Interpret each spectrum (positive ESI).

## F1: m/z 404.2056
91.0444:6 105.0693:100[C8H9+] 121.0647:53[C8H9O+] 129.0545:12[C6H9O3+] 158.0235:6 267.0107:6 267.1232:57[C14H19O5+] 369.2108:6 387.1822:52[C22H27O6+] 388.1812:21
ID: Ion C22H30NO6+, likely [M+NH4]+ of C22H26O6; structure open. Retention time: 4.8 min.
Possible structures for C22H26O6 [M+NH4]+ (probability): Cc1ccc(C2OC3COC(c4ccc(C)cc4)OC3C(C(O)CO)O2)cc1 0.47; Cc1cccc(C2OC3COC(c4cccc(C)c4)OC3C(C(O)CO)O2)c1 0.06; Cc1ccccc1C1OC2COC(c3ccccc3C)OC2C(C(O)CO)O1 0.05; Cc1ccc(C2OCC(C3OC(c4ccc(C)cc4)OC3C(O)CO)O2)cc1 0.04; other 0.38

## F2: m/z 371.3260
268.2638:100[C17H34NO+] 269.2679:13 371.3247:15[C21H43N2O3+ (precursor)]
ID: Composition C21H43N2O3+; not identified further. Retention time: 5.3 min.

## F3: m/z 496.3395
104.1079:39[C5H14NO+] 184.0755:77[C12H10NO+] 235.1194:10[C13H17NO3+•] 261.1734:12[C16H23NO2+•] 288.1897:10 354.2778:11[C17H41NO4P+] 422.2546:11 427.2435:12 461.2778:11 496.3385:100[C24H51NO7P+ (precursor)]
ID: Composition C24H51NO7P+; not identified further. Class: Glycerophospholipids. Retention time: 5.9 min.

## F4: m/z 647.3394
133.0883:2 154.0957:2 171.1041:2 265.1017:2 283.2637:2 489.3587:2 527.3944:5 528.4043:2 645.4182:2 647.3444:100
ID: No annotation. Retention time: 6.9 min.

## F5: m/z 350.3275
151.0955:27[C6H15O4+] 205.0422:8 271.2577:12 293.1272:4 333.2972:100[C19H41O4+] 333.3631:5 334.3136:13 348.1534:12 348.3094:11
ID: Ion C19H44NO4+, likely [M+NH4]+ of C19H40O4; structure open. Class: Organooxygen compounds. Retention time: 7.0 min.
Possible structures for C19H40O4 [M+NH4]+ (probability): 2-[2-(2-tridecoxyethoxy)ethoxy]ethanol, CCCCCCCCCCCCCOCCOCCOCCO 0.50; 2-[2-[2-(11-methyldodecoxy)ethoxy]ethoxy]ethanol, CC(C)CCCCCCCCCCOCCOCCOCCO 0.08; other 0.42

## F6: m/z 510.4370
133.0857:19 157.1310:8 239.2460:9 283.1792:17 299.2921:23 453.3353:13 493.4081:100[C27H57O7+] 494.4120:28 495.4136:10 510.4377:70[C27H60NO7+ (precursor)]
ID: Composition C27H60NO7+; not identified further. Another ion of the same compound would help confirm this. Retention time: 7.5 min.

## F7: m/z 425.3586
173.0931:10 191.1781:9 201.1609:7 203.1787:7[C15H23+] 280.1234:5 323.1359:7 351.1888:7 403.3460:8 425.3608:100[C24H50NaO4+ (precursor)]
ID: Ion C24H50NaO4+, likely [M+Na]+ of C24H50O4; structure open. Another ion of the same compound would help confirm this. Retention time: 8.4 min.

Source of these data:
Organism or sample type: Homo sapiens
Mass spectrometer: maXis
Preparation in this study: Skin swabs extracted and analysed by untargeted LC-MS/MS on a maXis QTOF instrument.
Material: skin swab
Clinical group: healthy
Project: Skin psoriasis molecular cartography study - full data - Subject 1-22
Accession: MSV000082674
